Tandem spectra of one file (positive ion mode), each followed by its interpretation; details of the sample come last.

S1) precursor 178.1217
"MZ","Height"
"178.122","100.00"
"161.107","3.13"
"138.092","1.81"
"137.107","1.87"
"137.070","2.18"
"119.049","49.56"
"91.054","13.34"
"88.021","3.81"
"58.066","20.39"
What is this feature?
The ion is C11H16NO+. Confidence 1.00. Retention time: 1351 s.
Ranked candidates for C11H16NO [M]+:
34% (3-formylphenyl)methyl-trimethylazanium, C[N+](C)(C)Cc1cccc(C=O)c1
27% (2-formylphenyl)methyl-trimethylazanium, C[N+](C)(C)Cc1ccccc1C=O
16% trimethyl(phenacyl)azanium, C[N+](C)(C)CC(=O)c1ccccc1
4% (4-formylphenyl)methyl-trimethylazanium, C[N+](C)(C)Cc1ccc(C=O)cc1
19% other
Fragment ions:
58.066 = C3H8N+
91.054 = C7H7+ (C4H9NO lost)
119.049 = C8H7O+ (C3H9N lost)
178.122 = C11H16NO+ (precursor)

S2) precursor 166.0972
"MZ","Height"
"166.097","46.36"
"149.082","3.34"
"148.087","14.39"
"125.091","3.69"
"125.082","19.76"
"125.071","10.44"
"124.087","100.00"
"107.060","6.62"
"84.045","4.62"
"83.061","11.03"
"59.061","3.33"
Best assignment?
Likely formula C8H11N3O ([M+H]+, ion C8H12N3O+). Confidence 0.89. Retention time: 1375 s.
Ranked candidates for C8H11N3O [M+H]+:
9% N-(2,5-dimethylpyrimidin-4-yl)acetamide, CC(=O)Nc1nc(C)ncc1C (in silico)
4% CC(=O)Nc1cnc(C)nc1C (in silico)
4% CC(=O)Nc1nc(C)cnc1C (in silico)
83% other
Fragment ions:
83.061 = C4H7N2+ (C4H5NO lost)
84.045 = C4H6NO+ (C4H6N2 lost)
107.060 = C6H7N2+ (C2H5NO lost)
124.087 = C6H10N3+ (C2H2O lost)
125.071 = C6H9N2O+ (C2H3N lost)
148.087 = C8H10N3+ (H2O lost)
166.097 = C8H12N3O+ (precursor)

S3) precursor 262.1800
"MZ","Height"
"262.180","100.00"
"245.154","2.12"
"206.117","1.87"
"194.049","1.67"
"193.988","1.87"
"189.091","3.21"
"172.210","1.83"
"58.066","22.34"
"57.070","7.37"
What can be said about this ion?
The ion is C16H24NO2+. Confidence 1.00. Retention time: 1380 s.
Fragment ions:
57.070 = C4H9+
58.066 = C3H8N+
189.091 = C12H13O2+ (C4H11N lost)
206.117 = C12H16NO2+ (C4H8 lost)
245.154 = C16H21O2+ (NH3 lost)
262.180 = C16H24NO2+ (precursor)

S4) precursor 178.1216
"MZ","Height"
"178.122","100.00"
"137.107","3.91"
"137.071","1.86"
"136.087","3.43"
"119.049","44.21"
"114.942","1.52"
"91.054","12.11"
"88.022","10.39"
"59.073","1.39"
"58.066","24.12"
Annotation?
The ion is C11H16NO+. Confidence 1.00. Retention time: 1340 s.
Ranked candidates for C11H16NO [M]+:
34% (3-formylphenyl)methyl-trimethylazanium, C[N+](C)(C)Cc1cccc(C=O)c1
27% (2-formylphenyl)methyl-trimethylazanium, C[N+](C)(C)Cc1ccccc1C=O
16% trimethyl(phenacyl)azanium, C[N+](C)(C)CC(=O)c1ccccc1
4% (4-formylphenyl)methyl-trimethylazanium, C[N+](C)(C)Cc1ccc(C=O)cc1
19% other
Fragment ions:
58.066 = C3H8N+
91.054 = C7H7+ (C4H9NO lost)
119.049 = C8H7O+ (C3H9N lost)
178.122 = C11H16NO+ (precursor)

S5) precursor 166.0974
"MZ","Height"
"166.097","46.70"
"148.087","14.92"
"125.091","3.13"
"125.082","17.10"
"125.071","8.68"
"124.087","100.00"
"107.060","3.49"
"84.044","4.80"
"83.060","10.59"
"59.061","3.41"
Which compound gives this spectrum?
Likely formula C8H11N3O ([M+H]+, ion C8H12N3O+). Confidence 0.89. Retention time: 1343 s.
Ranked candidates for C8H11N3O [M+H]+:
9% N-(2,5-dimethylpyrimidin-4-yl)acetamide, CC(=O)Nc1nc(C)ncc1C (in silico)
4% CC(=O)Nc1cnc(C)nc1C (in silico)
4% CC(=O)Nc1nc(C)cnc1C (in silico)
83% other
Fragment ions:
83.060 = C4H7N2+ (C4H5NO lost)
84.044 = C4H6NO+ (C4H6N2 lost)
124.087 = C6H10N3+ (C2H2O lost)
125.071 = C6H9N2O+ (C2H3N lost)
148.087 = C8H10N3+ (H2O lost)
166.097 = C8H12N3O+ (precursor)

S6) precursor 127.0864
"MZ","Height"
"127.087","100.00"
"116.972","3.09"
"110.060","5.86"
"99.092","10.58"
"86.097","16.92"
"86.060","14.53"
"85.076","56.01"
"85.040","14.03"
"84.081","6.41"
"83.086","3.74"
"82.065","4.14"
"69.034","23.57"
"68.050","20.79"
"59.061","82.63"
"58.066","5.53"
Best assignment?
The ion is C6H11N2O+. Confidence 1.00. Retention time: 1337 s.
Fragment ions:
58.066 = C3H8N+ (C3H3NO lost)
59.061 = C2H7N2+ (C4H4O lost)
68.050 = C4H6N+ (C2H5NO lost)
69.034 = C4H5O+ (C2H6N2 lost)
82.065 = C5H8N+ (CH3NO lost)
84.081 = C5H10N+ (HNCO lost)
85.040 = C3H5N2O+ (C3H6 lost)
85.076 = C4H9N2+ (C2H2O lost)
86.060 = C4H8NO+ (C2H3N lost)
99.092 = C5H11N2+ (CO lost)
110.060 = C6H8NO+ (NH3 lost)
127.087 = C6H11N2O+ (precursor)

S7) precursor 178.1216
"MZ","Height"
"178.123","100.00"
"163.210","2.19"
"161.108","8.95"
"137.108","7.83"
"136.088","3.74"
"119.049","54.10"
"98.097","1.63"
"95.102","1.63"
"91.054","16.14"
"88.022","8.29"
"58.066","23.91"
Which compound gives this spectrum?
The ion is C11H16NO+. Confidence 1.00. Retention time: 1361 s.
Ranked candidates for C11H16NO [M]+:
16% (2-formylphenyl)methyl-trimethylazanium, C[N+](C)(C)Cc1ccccc1C=O
15% trimethyl(phenacyl)azanium, C[N+](C)(C)CC(=O)c1ccccc1
6% (4-formylphenyl)methyl-trimethylazanium, C[N+](C)(C)Cc1ccc(C=O)cc1
4% (3-formylphenyl)methyl-trimethylazanium, C[N+](C)(C)Cc1cccc(C=O)c1
59% other
Fragment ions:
58.066 = C3H8N+
91.054 = C7H7+ (C4H9NO lost)
119.049 = C8H7O+ (C3H9N lost)
178.123 = C11H16NO+ (precursor)

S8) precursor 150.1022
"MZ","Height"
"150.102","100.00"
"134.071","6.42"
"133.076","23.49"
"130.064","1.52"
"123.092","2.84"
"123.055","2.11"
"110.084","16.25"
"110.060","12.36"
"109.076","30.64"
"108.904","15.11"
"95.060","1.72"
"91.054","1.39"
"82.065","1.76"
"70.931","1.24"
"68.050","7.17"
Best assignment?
The ion is C8H12N3+. Confidence 1.00. Retention time: 1367 s.
Fragment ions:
68.050 = C4H6N+ (C4H6N2 lost)
82.065 = C5H8N+ (C3H4N2 lost)
91.054 = C7H7+ (CH5N3 lost)
95.060 = C5H7N2+ (C3H5N lost)
109.076 = C6H9N2+ (C2H3N lost)
123.092 = C7H11N2+ (HCN lost)
133.076 = C8H9N2+ (NH3 lost)
134.071 = C7H8N3+ (CH4 lost)
150.102 = C8H12N3+ (precursor)

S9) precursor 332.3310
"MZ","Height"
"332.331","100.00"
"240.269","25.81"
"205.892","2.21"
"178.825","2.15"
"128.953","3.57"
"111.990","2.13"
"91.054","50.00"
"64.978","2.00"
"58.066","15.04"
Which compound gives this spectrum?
Benzyl-dimethyl-tetradecylammonium, CCCCCCCCCCCCCC[N+](C)(C)Cc1ccccc1 or a close isomer (C23H42N, [M]+). Confidence 0.95. Retention time: 1372 s.
Ranked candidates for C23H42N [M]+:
95% Benzyl-dimethyl-tetradecylammonium, CCCCCCCCCCCCCC[N+](C)(C)Cc1ccccc1
5% other
Fragment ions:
58.066 = C3H8N+
91.054 = C7H7+
240.269 = C16H34N+ (C7H8 lost)
332.331 = C23H42N+ (precursor)

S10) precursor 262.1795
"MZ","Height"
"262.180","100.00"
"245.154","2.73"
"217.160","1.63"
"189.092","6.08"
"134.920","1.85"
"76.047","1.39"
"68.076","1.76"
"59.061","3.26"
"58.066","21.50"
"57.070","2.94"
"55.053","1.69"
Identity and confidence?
The ion is C16H24NO2+. Confidence 1.00. Retention time: 1359 s.
Fragment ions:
57.070 = C4H9+
58.066 = C3H8N+
189.092 = C12H13O2+ (C4H11N lost)
245.154 = C16H21O2+ (NH3 lost)
262.180 = C16H24NO2+ (precursor)

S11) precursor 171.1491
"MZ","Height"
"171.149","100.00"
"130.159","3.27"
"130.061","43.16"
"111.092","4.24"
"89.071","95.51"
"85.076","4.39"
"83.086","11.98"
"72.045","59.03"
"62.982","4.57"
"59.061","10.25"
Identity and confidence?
Likely formula C9H18N2O ([M+H]+, ion C9H19N2O+). Confidence 0.90. Retention time: 1368 s.
Ranked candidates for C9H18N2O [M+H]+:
10% 3-Cyclohexyl-1,1-dimethylurea, CN(C)C(=O)NC1CCCCC1
90% other
Fragment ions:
59.061 = C2H7N2+
72.045 = C3H6NO+ (C6H13N lost)
83.086 = C6H11+ (C3H8N2O lost)
85.076 = C4H9N2+ (C5H10O lost)
89.071 = C3H9N2O+ (C6H10 lost)
111.092 = C6H11N2+ (C3H8O lost)
171.149 = C9H19N2O+ (precursor)

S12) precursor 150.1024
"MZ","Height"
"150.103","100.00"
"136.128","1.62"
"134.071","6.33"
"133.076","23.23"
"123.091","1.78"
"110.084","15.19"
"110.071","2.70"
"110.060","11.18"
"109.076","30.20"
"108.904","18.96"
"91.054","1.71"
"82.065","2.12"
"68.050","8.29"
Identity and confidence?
The ion is C8H12N3+. Confidence 1.00. Retention time: 1347 s.
Fragment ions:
68.050 = C4H6N+ (C4H6N2 lost)
82.065 = C5H8N+ (C3H4N2 lost)
91.054 = C7H7+ (CH5N3 lost)
109.076 = C6H9N2+ (C2H3N lost)
110.071 = C5H8N3+ (C3H4 lost)
123.091 = C7H11N2+ (HCN lost)
133.076 = C8H9N2+ (NH3 lost)
134.071 = C7H8N3+ (CH4 lost)
150.103 = C8H12N3+ (precursor)

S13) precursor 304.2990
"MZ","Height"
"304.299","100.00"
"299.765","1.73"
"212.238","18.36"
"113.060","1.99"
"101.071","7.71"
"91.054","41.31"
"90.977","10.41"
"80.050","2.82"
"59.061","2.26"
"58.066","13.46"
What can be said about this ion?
Benzododecinium, CCCCCCCCCCCC[N+](C)(C)Cc1ccccc1 or a close isomer (C21H38N, [M]+). Confidence 0.99. Retention time: 1345 s.
Ranked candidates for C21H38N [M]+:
99% Benzododecinium, CCCCCCCCCCCC[N+](C)(C)Cc1ccccc1
1% other
Fragment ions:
58.066 = C3H8N+
80.050 = C5H6N+
91.054 = C7H7+
212.238 = C14H30N+ (C7H8 lost)
304.299 = C21H38N+ (precursor)

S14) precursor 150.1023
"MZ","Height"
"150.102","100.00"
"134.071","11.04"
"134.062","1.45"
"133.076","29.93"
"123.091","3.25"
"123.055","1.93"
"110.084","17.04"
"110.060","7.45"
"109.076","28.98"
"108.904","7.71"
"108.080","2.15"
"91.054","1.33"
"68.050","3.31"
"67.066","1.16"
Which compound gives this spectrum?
The ion is C8H12N3+. Confidence 1.00. Retention time: 1378 s.
Fragment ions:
68.050 = C4H6N+ (C4H6N2 lost)
91.054 = C7H7+ (CH5N3 lost)
108.080 = C7H10N+ (CH2N2 lost)
109.076 = C6H9N2+ (C2H3N lost)
123.091 = C7H11N2+ (HCN lost)
133.076 = C8H9N2+ (NH3 lost)
134.071 = C7H8N3+ (CH4 lost)
150.102 = C8H12N3+ (precursor)

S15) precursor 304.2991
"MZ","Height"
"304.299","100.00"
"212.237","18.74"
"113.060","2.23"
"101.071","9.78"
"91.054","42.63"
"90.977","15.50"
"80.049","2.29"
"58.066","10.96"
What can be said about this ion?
Benzododecinium, CCCCCCCCCCCC[N+](C)(C)Cc1ccccc1 or a close isomer (C21H38N, [M]+). Likely class: Benzene and substituted derivatives. Confidence 0.99. Retention time: 1365 s.
Ranked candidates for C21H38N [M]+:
99% Benzododecinium, CCCCCCCCCCCC[N+](C)(C)Cc1ccccc1
1% other
Fragment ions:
58.066 = C3H8N+
80.049 = C5H6N+
91.054 = C7H7+
212.237 = C14H30N+ (C7H8 lost)
304.299 = C21H38N+ (precursor)

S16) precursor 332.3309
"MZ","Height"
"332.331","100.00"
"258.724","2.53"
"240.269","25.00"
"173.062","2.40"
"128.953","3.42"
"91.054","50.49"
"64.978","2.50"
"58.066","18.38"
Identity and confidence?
Benzyl-dimethyl-tetradecylammonium, CCCCCCCCCCCCCC[N+](C)(C)Cc1ccccc1 or a close isomer (C23H42N, [M]+). Likely class: Benzene and substituted derivatives. Confidence 0.96. Retention time: 1351 s.
Ranked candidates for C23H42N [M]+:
96% Benzyl-dimethyl-tetradecylammonium, CCCCCCCCCCCCCC[N+](C)(C)Cc1ccccc1
4% other
Fragment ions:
58.066 = C3H8N+
91.054 = C7H7+
240.269 = C16H34N+ (C7H8 lost)
332.331 = C23H42N+ (precursor)

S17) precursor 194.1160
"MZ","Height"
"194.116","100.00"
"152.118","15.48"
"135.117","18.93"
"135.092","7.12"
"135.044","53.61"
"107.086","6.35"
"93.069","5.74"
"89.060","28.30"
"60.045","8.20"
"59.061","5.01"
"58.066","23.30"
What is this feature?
The ion is C11H16NO2+. Confidence 0.99. Retention time: 1374 s.
Ranked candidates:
22% (3-carboxyphenyl)methyl-trimethylazanium, C[N+](C)(C)Cc1cccc(C(=O)O)c1 as [M]+
17% (4-carboxyphenyl)methyl-trimethylazanium, C[N+](C)(C)Cc1ccc(C(=O)O)cc1 as [M]+
11% 1,3-Benzodioxolylbutanamine, CCC(N)Cc1ccc2c(c1)OCO2 as [M+H]+
3% C[N+](C)(C)CC(=O)c1ccc(O)cc1 as [M]+ (in silico)
47% other
Fragment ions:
58.066 = C3H8N+
60.045 = C2H6NO+
93.069 = C7H9+
107.086 = C8H11+ (C3H5NO2 lost)
135.044 = C8H7O2+ (C3H9N lost)
135.117 = C10H15+ (CHNO2 lost)
194.116 = C11H16NO2+ (precursor)

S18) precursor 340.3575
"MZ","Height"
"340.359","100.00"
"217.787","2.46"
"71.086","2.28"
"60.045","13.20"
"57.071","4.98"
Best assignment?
The ion is C22H46NO+. Confidence 0.98. Retention time: 1352 s.
Ranked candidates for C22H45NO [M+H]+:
33% N-icosan-2-ylacetamide, CCCCCCCCCCCCCCCCCCC(C)NC(C)=O
15% N-icosylacetamide, CCCCCCCCCCCCCCCCCCCCNC(C)=O
12% Docosanamide, CCCCCCCCCCCCCCCCCCCCCC(N)=O
40% other
Fragment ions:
57.071 = C4H9+
60.045 = C2H6NO+
71.086 = C5H11+
340.359 = C22H46NO+ (precursor)

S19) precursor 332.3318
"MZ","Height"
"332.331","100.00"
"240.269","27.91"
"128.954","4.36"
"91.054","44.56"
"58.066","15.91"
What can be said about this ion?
Benzyl-dimethyl-tetradecylammonium, CCCCCCCCCCCCCC[N+](C)(C)Cc1ccccc1 or a close isomer (C23H42N, [M]+). Likely class: Benzene and substituted derivatives. Confidence 0.96. Retention time: 1340 s.
Ranked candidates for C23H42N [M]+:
96% Benzyl-dimethyl-tetradecylammonium, CCCCCCCCCCCCCC[N+](C)(C)Cc1ccccc1
4% other
Fragment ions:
58.066 = C3H8N+
91.054 = C7H7+
240.269 = C16H34N+ (C7H8 lost)
332.331 = C23H42N+ (precursor)

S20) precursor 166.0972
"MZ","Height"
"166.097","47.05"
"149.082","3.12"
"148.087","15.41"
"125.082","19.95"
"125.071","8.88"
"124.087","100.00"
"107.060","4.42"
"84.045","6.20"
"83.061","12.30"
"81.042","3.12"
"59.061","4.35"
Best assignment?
Likely formula C8H11N3O ([M+H]+, ion C8H12N3O+). Confidence 0.89. Retention time: 1365 s.
Ranked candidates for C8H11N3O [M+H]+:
9% N-(2,5-dimethylpyrimidin-4-yl)acetamide, CC(=O)Nc1nc(C)ncc1C (in silico)
4% CC(=O)Nc1cnc(C)nc1C (in silico)
4% CC(=O)Nc1nc(C)cnc1C (in silico)
83% other
Fragment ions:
59.061 = C2H7N2+
83.061 = C4H7N2+ (C4H5NO lost)
84.045 = C4H6NO+ (C4H6N2 lost)
107.060 = C6H7N2+ (C2H5NO lost)
124.087 = C6H10N3+ (C2H2O lost)
125.071 = C6H9N2O+ (C2H3N lost)
148.087 = C8H10N3+ (H2O lost)
166.097 = C8H12N3O+ (precursor)

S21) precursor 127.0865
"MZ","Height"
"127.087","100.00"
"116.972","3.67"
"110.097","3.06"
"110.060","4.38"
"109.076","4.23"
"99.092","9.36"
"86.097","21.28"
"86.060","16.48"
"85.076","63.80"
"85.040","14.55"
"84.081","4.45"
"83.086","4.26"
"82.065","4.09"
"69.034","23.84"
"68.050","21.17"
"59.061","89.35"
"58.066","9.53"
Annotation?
Likely formula C6H10N2O ([M+H]+, ion C6H11N2O+). Confidence 0.93. Retention time: 1362 s.
Ranked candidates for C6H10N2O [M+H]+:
45% 2,4-dimethyl-4,5-dihydro-1H-pyrimidin-6-one, CC1=NC(C)CC(=O)N1
6% 2-methyl-1,4,5,6-tetrahydro-1,3-diazepin-7-one, CC1=NCCCC(=O)N1
49% other
Fragment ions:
58.066 = C3H8N+ (C3H3NO lost)
59.061 = C2H7N2+ (C4H4O lost)
68.050 = C4H6N+ (C2H5NO lost)
69.034 = C4H5O+ (C2H6N2 lost)
82.065 = C5H8N+ (CH3NO lost)
84.081 = C5H10N+ (HNCO lost)
85.040 = C3H5N2O+ (C3H6 lost)
85.076 = C4H9N2+ (C2H2O lost)
86.060 = C4H8NO+ (C2H3N lost)
99.092 = C5H11N2+ (CO lost)
109.076 = C6H9N2+ (H2O lost)
110.060 = C6H8NO+ (NH3 lost)
127.087 = C6H11N2O+ (precursor)

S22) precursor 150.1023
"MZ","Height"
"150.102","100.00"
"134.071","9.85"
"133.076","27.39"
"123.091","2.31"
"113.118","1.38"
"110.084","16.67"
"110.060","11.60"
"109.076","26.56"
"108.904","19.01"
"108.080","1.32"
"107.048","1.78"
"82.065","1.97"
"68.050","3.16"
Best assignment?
The ion is C8H12N3+. Confidence 1.00. Retention time: 1357 s.
Fragment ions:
68.050 = C4H6N+ (C4H6N2 lost)
82.065 = C5H8N+ (C3H4N2 lost)
108.080 = C7H10N+ (CH2N2 lost)
109.076 = C6H9N2+ (C2H3N lost)
123.091 = C7H11N2+ (HCN lost)
133.076 = C8H9N2+ (NH3 lost)
134.071 = C7H8N3+ (CH4 lost)
150.102 = C8H12N3+ (precursor)

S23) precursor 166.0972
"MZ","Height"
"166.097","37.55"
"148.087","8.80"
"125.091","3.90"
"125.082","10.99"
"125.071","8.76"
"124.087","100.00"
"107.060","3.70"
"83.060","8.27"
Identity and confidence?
Likely formula C8H11N3O ([M+H]+, ion C8H12N3O+). Confidence 0.90. Retention time: 1354 s.
Ranked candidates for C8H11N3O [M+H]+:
9% N-(2,5-dimethylpyrimidin-4-yl)acetamide, CC(=O)Nc1nc(C)ncc1C (in silico)
4% CC(=O)Nc1cnc(C)nc1C (in silico)
4% CC(=O)Nc1nc(C)cnc1C (in silico)
83% other
Fragment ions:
83.060 = C4H7N2+ (C4H5NO lost)
124.087 = C6H10N3+ (C2H2O lost)
125.071 = C6H9N2O+ (C2H3N lost)
148.087 = C8H10N3+ (H2O lost)
166.097 = C8H12N3O+ (precursor)

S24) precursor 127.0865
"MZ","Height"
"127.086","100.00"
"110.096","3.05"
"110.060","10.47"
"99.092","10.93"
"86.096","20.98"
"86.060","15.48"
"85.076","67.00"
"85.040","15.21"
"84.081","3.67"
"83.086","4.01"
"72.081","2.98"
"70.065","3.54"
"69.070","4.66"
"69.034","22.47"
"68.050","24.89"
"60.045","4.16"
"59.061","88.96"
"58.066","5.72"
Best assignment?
Likely formula C6H10N2O ([M+H]+, ion C6H11N2O+). Confidence 0.92. Retention time: 1374 s.
Ranked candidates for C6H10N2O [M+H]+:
45% 2,4-dimethyl-4,5-dihydro-1H-pyrimidin-6-one, CC1=NC(C)CC(=O)N1
6% 2-methyl-1,4,5,6-tetrahydro-1,3-diazepin-7-one, CC1=NCCCC(=O)N1
49% other
Fragment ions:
58.066 = C3H8N+ (C3H3NO lost)
59.061 = C2H7N2+ (C4H4O lost)
60.045 = C2H6NO+ (C4H5N lost)
68.050 = C4H6N+ (C2H5NO lost)
69.034 = C4H5O+ (C2H6N2 lost)
69.070 = C5H9+ (CH2N2O lost)
84.081 = C5H10N+ (HNCO lost)
85.040 = C3H5N2O+ (C3H6 lost)
85.076 = C4H9N2+ (C2H2O lost)
86.060 = C4H8NO+ (C2H3N lost)
99.092 = C5H11N2+ (CO lost)
110.060 = C6H8NO+ (NH3 lost)
127.086 = C6H11N2O+ (precursor)

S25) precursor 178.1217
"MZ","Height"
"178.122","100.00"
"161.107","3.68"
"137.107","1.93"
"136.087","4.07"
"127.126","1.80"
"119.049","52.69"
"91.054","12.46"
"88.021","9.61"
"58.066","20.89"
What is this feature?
The ion is C11H16NO+. Confidence 1.00. Retention time: 1372 s.
Ranked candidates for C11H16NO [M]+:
34% (3-formylphenyl)methyl-trimethylazanium, C[N+](C)(C)Cc1cccc(C=O)c1
27% (2-formylphenyl)methyl-trimethylazanium, C[N+](C)(C)Cc1ccccc1C=O
16% trimethyl(phenacyl)azanium, C[N+](C)(C)CC(=O)c1ccccc1
4% (4-formylphenyl)methyl-trimethylazanium, C[N+](C)(C)Cc1ccc(C=O)cc1
19% other
Fragment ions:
58.066 = C3H8N+
91.054 = C7H7+ (C4H9NO lost)
119.049 = C8H7O+ (C3H9N lost)
178.122 = C11H16NO+ (precursor)

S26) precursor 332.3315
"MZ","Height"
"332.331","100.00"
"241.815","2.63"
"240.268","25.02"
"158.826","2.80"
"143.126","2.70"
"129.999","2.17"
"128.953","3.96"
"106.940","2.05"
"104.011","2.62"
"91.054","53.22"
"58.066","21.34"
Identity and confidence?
Benzyl-dimethyl-tetradecylammonium, CCCCCCCCCCCCCC[N+](C)(C)Cc1ccccc1 or a close isomer (C23H42N, [M]+). Confidence 0.95. Retention time: 1361 s.
Ranked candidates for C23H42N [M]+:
95% Benzyl-dimethyl-tetradecylammonium, CCCCCCCCCCCCCC[N+](C)(C)Cc1ccccc1
5% other
Fragment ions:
58.066 = C3H8N+
91.054 = C7H7+
240.268 = C16H34N+ (C7H8 lost)
332.331 = C23H42N+ (precursor)

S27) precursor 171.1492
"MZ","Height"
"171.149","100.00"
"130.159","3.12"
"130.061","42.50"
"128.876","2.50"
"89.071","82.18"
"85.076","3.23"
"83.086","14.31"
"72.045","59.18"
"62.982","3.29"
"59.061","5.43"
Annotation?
Likely formula C9H18N2O ([M+H]+, ion C9H19N2O+). Confidence 0.93. Retention time: 1345 s.
Fragment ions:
59.061 = C2H7N2+
72.045 = C3H6NO+ (C6H13N lost)
83.086 = C6H11+ (C3H8N2O lost)
89.071 = C3H9N2O+ (C6H10 lost)
171.149 = C9H19N2O+ (precursor)

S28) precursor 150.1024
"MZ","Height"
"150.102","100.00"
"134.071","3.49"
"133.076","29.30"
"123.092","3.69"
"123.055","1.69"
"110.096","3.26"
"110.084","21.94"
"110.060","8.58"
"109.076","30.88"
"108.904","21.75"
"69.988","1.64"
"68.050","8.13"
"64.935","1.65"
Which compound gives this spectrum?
The ion is C8H12N3+. Confidence 1.00. Retention time: 1336 s.
Fragment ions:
68.050 = C4H6N+ (C4H6N2 lost)
109.076 = C6H9N2+ (C2H3N lost)
110.096 = C7H12N+ (CN2 lost)
123.092 = C7H11N2+ (HCN lost)
133.076 = C8H9N2+ (NH3 lost)
134.071 = C7H8N3+ (CH4 lost)
150.102 = C8H12N3+ (precursor)

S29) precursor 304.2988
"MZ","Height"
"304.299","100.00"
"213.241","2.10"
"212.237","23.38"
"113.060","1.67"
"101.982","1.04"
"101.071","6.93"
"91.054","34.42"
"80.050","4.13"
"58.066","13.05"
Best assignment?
Benzododecinium, CCCCCCCCCCCC[N+](C)(C)Cc1ccccc1 or a close isomer (C21H38N, [M]+). Confidence 0.98. Retention time: 1355 s.
Ranked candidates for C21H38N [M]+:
98% Benzododecinium, CCCCCCCCCCCC[N+](C)(C)Cc1ccccc1
2% other
Fragment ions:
58.066 = C3H8N+
80.050 = C5H6N+
91.054 = C7H7+
212.237 = C14H30N+ (C7H8 lost)
304.299 = C21H38N+ (precursor)

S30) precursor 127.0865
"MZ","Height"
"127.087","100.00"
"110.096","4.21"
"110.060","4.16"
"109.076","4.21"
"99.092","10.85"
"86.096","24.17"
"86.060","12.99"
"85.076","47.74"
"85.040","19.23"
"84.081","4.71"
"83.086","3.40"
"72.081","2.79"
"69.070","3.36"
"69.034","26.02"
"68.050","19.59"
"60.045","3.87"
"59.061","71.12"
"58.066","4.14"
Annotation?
The ion is C6H11N2O+. Confidence 1.00. Retention time: 1348 s.
Fragment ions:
58.066 = C3H8N+ (C3H3NO lost)
59.061 = C2H7N2+ (C4H4O lost)
60.045 = C2H6NO+ (C4H5N lost)
68.050 = C4H6N+ (C2H5NO lost)
69.034 = C4H5O+ (C2H6N2 lost)
69.070 = C5H9+ (CH2N2O lost)
84.081 = C5H10N+ (HNCO lost)
85.040 = C3H5N2O+ (C3H6 lost)
85.076 = C4H9N2+ (C2H2O lost)
86.060 = C4H8NO+ (C2H3N lost)
99.092 = C5H11N2+ (CO lost)
109.076 = C6H9N2+ (H2O lost)
110.060 = C6H8NO+ (NH3 lost)
127.087 = C6H11N2O+ (precursor)

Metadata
MS platform: Q-Exactive plus
Sample: method: MS1 resolution 17K, TOP8; material: NIH standard mixture; run type: standard; dose: concentration level 1
Project: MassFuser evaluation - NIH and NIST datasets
